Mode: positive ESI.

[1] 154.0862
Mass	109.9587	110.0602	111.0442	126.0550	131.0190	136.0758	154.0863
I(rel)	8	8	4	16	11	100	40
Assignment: Ion C8H12NO2+, likely [M+H]+ of C8H11NO2; structure open. (p = 0.79). RT = 25 s.
Annotated peaks: 154.0863 C8H12NO2+ precursor | 136.0758 C8H10NO+ (H2O lost) | 126.0550 C6H8NO2+ (C2H4 lost) | 111.0442 C6H7O2+ (C2H5N lost) | 110.0602 C6H8NO+ (C2H4O lost)

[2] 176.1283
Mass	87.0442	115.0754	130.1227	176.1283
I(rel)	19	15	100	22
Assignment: Ion C8H18NO3+, likely [M+H]+ of C8H17NO3; structure open. Likely class: Carboxylic acids and derivatives. (p = 0.99). RT = 26 s.
Annotated peaks: 176.1283 C8H18NO3+ precursor | 130.1227 C7H16NO+ (CH2O2 lost) | 115.0754 C6H11O2+ (C2H7NO lost) | 87.0442 C4H7O2+ (C4H11NO lost)
Structure candidates for C8H17NO3 [M+H]+, most likely first: 30% 2-(2-hydroxyethylamino)-4-methylpentanoic acid, CC(C)CC(NCCO)C(=O)O | 7% CCC(C)C(NCCO)C(=O)O (in silico) | 63% other

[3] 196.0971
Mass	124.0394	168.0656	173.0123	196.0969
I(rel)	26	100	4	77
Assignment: Ion C10H14NO3+, likely [M]+ of C10H14NO3; structure open. (p = 0.84). RT = 27 s.
Annotated peaks: 196.0969 C10H14NO3+ precursor | 168.0656 C8H10NO3+ (C2H4 lost) | 124.0394 C6H6NO2+ (C4H8O lost)
Structure candidates for C10H14NO3 [M]+, most likely first: 17% CCOC(=O)c1ccc[n+](CCO)c1 (in silico) | 4% CCOC(=O)c1cc[n+](CCO)cc1 (in silico) | 79% other

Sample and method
Study organism: Homo sapiens
Acquired on: Q Exactive
Preparation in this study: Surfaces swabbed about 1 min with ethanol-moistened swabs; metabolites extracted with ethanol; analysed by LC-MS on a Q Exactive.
Material: surface swab
Setting: house
Extract: ethanol
Data set: Homechem LCMS data
